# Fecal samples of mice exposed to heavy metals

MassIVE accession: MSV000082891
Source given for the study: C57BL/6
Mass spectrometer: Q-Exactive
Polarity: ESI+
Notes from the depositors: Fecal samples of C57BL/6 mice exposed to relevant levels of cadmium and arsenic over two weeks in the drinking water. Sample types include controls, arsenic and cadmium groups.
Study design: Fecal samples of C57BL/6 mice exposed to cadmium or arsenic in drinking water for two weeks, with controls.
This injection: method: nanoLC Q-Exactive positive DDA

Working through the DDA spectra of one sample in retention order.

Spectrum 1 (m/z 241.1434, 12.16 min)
strong (>30%): 95.0861 [C7H11+ loss of C6H10O4] 119.0859 [C9H11+ loss of C4H10O4] 121.1016 [C9H13+ loss of C4H8O4] 123.0808 [C8H11O+ loss of C5H10O3] 159.1171 [C12H15+ loss of CH6O4] 177.1278 [C12H17O+ loss of CH2O2 + H2O] 205.1228 [C13H17O2+ loss of 2 H2O]
medium (5-30%): 67.0551 [C5H7+ loss of C8H14O4] 81.0706 [C6H9+ loss of C7H12O4] 93.0705 [C7H9+ loss of C6H12O4] 105.0704 [C8H9+ loss of C5H12O4] 107.0860 [C8H11+ loss of C5H10O4] 109.1016 [C8H13+ loss of C5H8O4] 111.0808 [C7H11O+ loss of C6H10O3] 135.0808 [C9H11O+ loss of C4H10O3] 135.1171 [C10H15+ loss of C3H6O4] 137.0963 [C9H13O+ loss of C4H8O3] 145.1014 [C11H13+ loss of C2H8O4] 149.0963 [C10H13O+ loss of C3H8O3] 149.1328 [C11H17+ loss of C2H4O4] 161.1327 [C12H17+ loss of CH4O4] 163.0754 [C10H11O2+ loss of C3H10O2] 163.1121 [C11H15O+ loss of C2H6O3] 167.0705 [C9H11O3+ loss of C4H10O] 177.1637 181.0371 187.1486 223.1331 [C13H19O3+ loss of H2O]
Assignment: Ion formula C13H21O4+; adduct and structure open. May be an in-source fragment. Confidence 1.00.

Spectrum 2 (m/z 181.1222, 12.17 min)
strong (>30%): 121.1016 [C9H13+ loss of C2H4O2] 123.0808 [C8H11O+ loss of C3H6O] 135.0807 [C9H11O+ loss of C2H6O] 181.1226 [C11H17O2+ (precursor)]
medium (5-30%): 79.0549 [C6H7+ loss of C5H10O2] 81.0706 [C6H9+ loss of C5H8O2] 83.0863 [C6H11+ loss of C5H6O2] 91.0548 [C7H7+ loss of C4H10O2] 93.0705 [C7H9+ loss of C4H8O2] 95.0861 [C7H11+ loss of C4H6O2] 107.0860 [C8H11+ loss of C3H6O2] 117.0704 [C9H9+ loss of C2H8O2] 121.0650 [C8H9O+ loss of C3H8O] 123.1172 [C9H15+ loss of C2H2O2] 125.0602 [C7H9O2+ loss of C4H8] 135.1172 [C10H15+ loss of CH2O2] 139.0756 [C8H11O2+ loss of C3H6] 139.1119 [C9H15O+ loss of C2H2O] 145.1014 [C11H13+ loss of 2 H2O] 152.1073 163.0392 163.0754 163.1119 [C11H15O+ loss of H2O] 163.1486 164.0705
weak (<5%): 95.0497 [C6H7O+ loss of C5H10O] 97.0654 [C6H9O+ loss of C5H8O] 139.0869
Assignment: Ion formula C11H17O2+; adduct and structure open. Confidence 1.00.

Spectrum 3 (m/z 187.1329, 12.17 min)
strong (>30%): 67.0551 [C5H7+ loss of C5H12O3] 71.0499 [C4H7O+ loss of C6H12O2] 81.0706 [C6H9+ loss of C4H10O3] 109.0652 [C7H9O+ loss of C3H10O2] 109.1016 [C8H13+ loss of C2H6O3] 123.1172 [C9H15+ loss of CH2O2 + H2O] 151.1119 [C10H15O+ loss of 2 H2O]
medium (5-30%): 57.0344 [C3H5O+ loss of C7H14O2] 57.0708 [C4H9+ loss of C6H10O3] 69.0707 [C5H9+ loss of C5H10O3] 83.0861 [C6H11+ loss of C4H8O3] 85.0654 [C5H9O+ loss of C5H10O2] 91.0549 [C7H7+ loss of C3H12O3] 93.0705 [C7H9+ loss of C3H10O3] 95.0860 [C7H11+ loss of C3H8O3] 99.0810 [C6H11O+ loss of C4H8O2] 105.0703 [C8H9+ loss of C2H10O3] 107.0860 [C8H11+ loss of C2H8O3] 111.0809 [C7H11O+ loss of C3H8O2] 113.0601 [C6H9O2+ loss of C4H10O] 123.0809 [C8H11O+ loss of C2H8O2] 125.0962 [C8H13O+ loss of C2H6O2] 127.0756 [C7H11O2+ loss of C3H8O] 133.1015 [C10H13+ loss of 3 H2O] 141.0912 [C8H13O2+ loss of C2H6O] 141.1275 [C9H17O+ loss of CH2O2] 169.0875 169.1225 [C10H17O2+ loss of H2O]
Assignment: Ion formula C10H19O3+; adduct and structure open. Confidence 1.00.

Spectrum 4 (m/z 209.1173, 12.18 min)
strong (>30%): 109.0652 [C7H9O+ loss of C5H8O2] 121.1015 [C9H13+ loss of C3H4O3] 149.0965 [C10H13O+ loss of C2H4O2] 163.1120 [C11H15O+ loss of CH2O2] 191.1070 [C12H15O2+ loss of H2O] 209.1172 [C12H17O3+ (precursor)]
medium (5-30%): 69.0343 [C4H5O+ loss of C8H12O2] 81.0706 [C6H9+ loss of C6H8O3] 83.0498 [C5H7O+ loss of C7H10O2] 91.0549 [C7H7+ loss of C5H10O3] 93.0705 [C7H9+ loss of C5H8O3] 95.0861 [C7H11+ loss of C5H6O3] 99.0811 [C6H11O+ loss of C6H6O2] 107.0860 [C8H11+ loss of C4H6O3] 121.0651 [C8H9O+ loss of C4H8O2] 123.0808 [C8H11O+ loss of C4H6O2] 125.0237 [C6H5O3+ loss of C6H12] 131.0858 [C10H11+ loss of C2H6O3] 133.1013 [C10H13+ loss of C2H4O3] 135.0806 [C9H11O+ loss of C3H6O2] 135.1170 [C10H15+ loss of C2H2O3] 137.0963 [C9H13O+ loss of C3H4O2] 145.1014 [C11H13+ loss of CH2O2 + H2O] 149.0601 [C9H9O2+ loss of C3H8O] 151.1120 [C10H15O+ loss of C2H2O2] 173.0966 [C12H13O+ loss of 2 H2O] 173.1326 191.1434
Assignment: Ion formula C12H17O3+; adduct and structure open. Confidence 0.99.

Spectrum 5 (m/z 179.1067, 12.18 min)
strong (>30%): 137.0600 [C8H9O2+ loss of C3H6] 179.1069 [C11H15O2+ (precursor)]
medium (5-30%): 57.0708 [C4H9+ loss of C7H6O2] 59.0501 [C3H7O+ loss of C8H8O] 81.0706 [C6H9+ loss of C5H6O2] 91.0549 [C7H7+ loss of C4H8O2] 93.0706 [C7H9+ loss of C4H6O2] 95.0861 [C7H11+ loss of C4H4O2] 105.0704 [C8H9+ loss of C3H6O2] 107.0861 [C8H11+ loss of C3H4O2] 109.1016 [C8H13+ loss of C3H2O2] 119.0859 [C9H11+ loss of C2H4O2] 121.0652 [C8H9O+ loss of C3H6O] 121.1017 [C9H13+ loss of C2H2O2] 123.0445 [C7H7O2+ loss of C4H8] 123.0805 [C8H11O+ loss of C3H4O] 123.1173 [C9H15+ loss of C2O2] 133.0650 [C9H9O+ loss of C2H6O] 133.1014 [C10H13+ loss of CH2O2] 137.0963 [C9H13O+ loss of C2H2O] 151.0760 [C9H11O2+ loss of C2H4] 151.1121 [C10H15O+ loss of CO] 152.1072 161.0600 161.0964 [C11H13O+ loss of H2O] 161.1328
weak (<5%): 109.0653 [C7H9O+ loss of C4H6O] 147.0443
Assignment: Ion formula C11H15O2+; adduct and structure open. Confidence 1.00.

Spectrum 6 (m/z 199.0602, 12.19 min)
strong (>30%): 123.0808 140.0471 [C7H8O3+•] 155.0706 [C8H11O3+ loss of CO2]
medium (5-30%): 69.0707 [C5H9+ loss of C4H2O5] 81.0706 [C6H9+ loss of C3H2O5] 83.0862 [C6H11+ loss of C3O5] 85.0655 [C5H9O+ loss of C4H2O4] 93.0705 [C7H9+ loss of C2H2O5] 95.0498 [C6H7O+ loss of C3H4O4] 95.0862 97.0654 [C6H9O+ loss of C3H2O4] 99.0810 [C6H11O+ loss of C3O4] 107.0861 109.1017 111.1174 121.1016 123.0445 [C7H7O2+ loss of C2H4O3] 123.1172 125.0964 135.0807 135.1171 139.1120 153.0915 163.0758 163.1121 181.0500 [C9H9O4+ loss of H2O] 181.1228 199.0604 [C9H11O5+ (precursor)]
Assignment: C9H11O5+; most likely C9H10O5 as [M+H]+. No structure assigned. Likely class: Benzene and substituted derivatives. Confidence 0.99.
Candidates for C9H10O5 [M+H]+, with the chance of each: Syringic acid, COc1cc(C(=O)O)cc(OC)c1O, p=0.18; 3-Hydroxy-4,5-dimethoxybenzoic acid, COc1cc(C(=O)O)cc(O)c1OC, p=0.08; none of these, p=0.74

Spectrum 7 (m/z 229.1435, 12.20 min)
strong (>30%): 109.0652 [C7H9O+ loss of C5H12O3] 169.0862 [C9H13O3+ loss of C3H8O]
medium (5-30%): 81.0706 [C6H9+ loss of C6H12O4] 111.0445 [C6H7O2+ loss of C6H14O2] 123.0808 [C8H11O+ loss of C4H10O3] 141.0912 [C8H13O2+ loss of C4H8O2] 147.1171 [C11H15+ loss of CH6O4] 165.1278 [C11H17O+ loss of CH2O2 + H2O] 193.1228 [C12H17O2+ loss of 2 H2O] 211.1122 211.1333 [C12H19O3+ loss of H2O]
weak (<5%): 79.0550 95.0498 95.0861 99.0810 105.0704 107.0861 [C8H11+ loss of C4H10O4] 109.1016 119.0861 123.1172 125.0965 127.0757 [C7H11O2+ loss of C5H10O2] 133.1015 151.0757 151.1120 175.1122 175.1485 229.1439 [C12H21O4+ (precursor)]
Assignment: Ion formula C12H21O4+; adduct and structure open. Confidence 1.00.

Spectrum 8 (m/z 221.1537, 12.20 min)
strong (>30%): 109.1017 [C8H13+ loss of C6H8O2] 119.0859 [C9H11+ loss of C5H10O2] 133.1015 [C10H13+ loss of C4H8O2] 137.0963 [C9H13O+ loss of C5H8O] 161.0965 [C11H13O+ loss of C3H8O] 161.1328 [C12H17+ loss of C2H4O2] 175.1485 [C13H19+ loss of CH2O2] 193.1592 [C13H21O+ loss of CO] 203.1436 [C14H19O+ loss of H2O] 221.1538 [C14H21O2+ (precursor)]
medium (5-30%): 57.0708 [C4H9+ loss of C10H12O2] 67.0551 [C5H7+ loss of C9H14O2] 69.0708 [C5H9+ loss of C9H12O2] 81.0706 [C6H9+ loss of C8H12O2] 93.0705 [C7H9+ loss of C7H12O2] 95.0861 [C7H11+ loss of C7H10O2] 99.0446 [C5H7O2+ loss of C9H14] 105.0704 [C8H9+ loss of C6H12O2] 107.0860 [C8H11+ loss of C6H10O2] 111.0809 [C7H11O+ loss of C7H10O] 121.0652 [C8H9O+ loss of C6H12O] 121.1015 [C9H13+ loss of C5H8O2] 147.1172 [C11H15+ loss of C3H6O2] 149.0236 155.1069 [C9H15O2+ loss of C5H6] 165.0915 [C10H13O2+ loss of C4H8] 175.1121 [C12H15O+ loss of C2H6O] 185.1329 [C14H17+ loss of 2 H2O]
Assignment: Ion formula C14H21O2+; adduct and structure open. Confidence 1.00.

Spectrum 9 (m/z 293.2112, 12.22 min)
strong (>30%): 67.0551 [C5H7+] 79.0550 [C6H7+] 81.0706 [C6H9+] 85.0655 [C5H9O+] 91.0548 [C7H7+] 93.0704 [C7H9+] 95.0498 [C6H7O+ loss of C12H22O2] 95.0861 [C7H11+ loss of C11H18O3] 107.0860 [C8H11+ loss of C10H18O3] 109.1017 [C8H13+ loss of C10H16O3] 111.0808 [C7H11O+ loss of C11H18O2] 119.0860 [C9H11+ loss of C9H18O3] 121.1015 [C9H13+ loss of C9H16O3] 123.0808 [C8H11O+ loss of C10H18O2] 133.1014 [C10H13+ loss of C8H16O3] 137.0964 [C9H13O+ loss of C9H16O2] 145.1015 [C11H13+ loss of C7H16O3] 147.1170 [C11H15+ loss of C7H14O3] 149.0965 [C10H13O+ loss of C8H16O2] 151.1121 [C10H15O+ loss of C8H14O2] 163.1120 [C11H15O+ loss of C7H14O2] 275.2014 [C18H27O2+ loss of H2O] 293.2101 [C18H29O3+ (precursor)]
medium (5-30%): 69.0707 [C5H9+] 105.0704 [C8H9+ loss of C10H20O3] 109.0653 [C7H9O+ loss of C11H20O2] 120.0811 136.0760
Assignment: Formula only (level 4): ion C18H29O3+; adduct uncertain.

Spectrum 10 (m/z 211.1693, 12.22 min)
strong (>30%): 95.0862 [C7H11+ loss of C6H12O2] 105.0340 107.0861 [C8H11+ loss of C5H12O2] 119.0860 133.1015 [C10H13+ loss of C3H10O2] 135.1172 [C10H15+ loss of C3H8O2] 151.1121 [C10H15O+ loss of C3H8O] 175.1485 [C13H19+ loss of 2 H2O] 193.1228
medium (5-30%): 69.0707 [C5H9+ loss of C8H14O2] 71.0500 [C4H7O+ loss of C9H16O] 81.0707 [C6H9+ loss of C7H14O2] 93.0705 [C7H9+ loss of C6H14O2] 95.0497 [C6H7O+ loss of C7H16O] 97.0654 [C6H9O+ loss of C7H14O] 105.0704 [C8H9+ loss of C5H14O2] 109.0653 [C7H9O+ loss of C6H14O] 109.1018 [C8H13+ loss of C5H10O2] 121.1017 [C9H13+ loss of C4H10O2] 123.0809 [C8H11O+ loss of C5H12O] 123.1173 [C9H15+ loss of C4H8O2] 147.1171 [C11H15+ loss of C2H8O2] 151.0754 165.0913 165.1277 [C11H17O+ loss of C2H6O] 175.1126 193.1593 [C13H21O+ loss of H2O] 211.1689 [C13H23O2+ (precursor)]
Assignment: C13H23O2+; most likely C13H22O2 as [M+H]+. No structure assigned. Confidence 0.93.

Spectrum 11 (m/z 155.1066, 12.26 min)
strong (>30%): 67.0551 [C5H7+ loss of C4H8O2] 81.0706 [C6H9+ loss of C3H6O2] 95.0861 [C7H11+ loss of C2H4O2] 109.1016 [C8H13+ loss of CH2O2]
medium (5-30%): 55.0552 [C4H7+ loss of C5H8O2] 57.0344 [C3H5O+ loss of C6H10O] 69.0707 [C5H9+ loss of C4H6O2] 71.0499 [C4H7O+ loss of C5H8O] 79.0550 [C6H7+ loss of C3H8O2] 85.0655 [C5H9O+ loss of C4H6O] 86.0971 91.0549 [C7H7+ loss of C2H8O2] 93.0705 [C7H9+ loss of C2H6O2] 95.0498 [C6H7O+ loss of C3H8O] 97.0653 [C6H9O+ loss of C3H6O] 109.0655 [C7H9O+ loss of C2H6O] 111.0809 [C7H11O+ loss of C2H4O] 119.0858 [C9H11+ loss of 2 H2O] 127.1121 137.0600 137.0964 [C9H13O+ loss of H2O] 137.1325 155.1069 [C9H15O2+ (precursor)]
weak (<5%): 57.0708 [C4H9+ loss of C5H6O2] 83.0862 [C6H11+ loss of C3H4O2] 85.0292 99.0446 [C5H7O2+ loss of C4H8] 140.0471
Assignment: [M+H]+ of FA 9:2, C9H14O2; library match, given at the level the spectrum supports. Belongs to fatty acid. Co-elutes with 8, which gives this ion as a fragment: possibly formed in the source.

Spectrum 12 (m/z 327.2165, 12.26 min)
strong (>30%): 67.0551 [C5H7+] 79.0550 [C6H7+] 81.0706 [C6H9+] 93.0705 [C7H9+] 95.0498 [C6H7O+] 95.0861 [C7H11+] 97.0653 [C6H9O+] 98.9847 99.0810 [C6H11O+] 101.0602 105.0704 [C8H9+] 107.0860 [C8H11+] 109.0653 [C7H9O+] 109.1017 [C8H13+] 111.0445 [C6H7O2+] 119.0858 [C9H11+] 121.1015 [C9H13+] 123.0808 [C8H11O+] 125.0964 [C8H13O+] 131.0857 [C10H11+ loss of C8H20O5] 133.1013 [C10H13+ loss of C8H18O5] 135.0807 [C9H11O+ loss of C9H20O4] 139.0756 [C8H11O2+ loss of C10H20O3] 145.1014 [C11H13+ loss of C7H18O5] 147.1171 [C11H15+ loss of C7H16O5] 149.0965 [C10H13O+ loss of C8H18O4] 273.1854 [C18H25O2+ loss of 3 H2O] 291.1959 [C18H27O3+ loss of 2 H2O]
Assignment: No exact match. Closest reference: FA 18:2;O3 ([M+H-H2O]+ 311.2217), shifted by +15.9949 (+O). Ion formula C18H31O5+. Treat the relationship as a lead only.
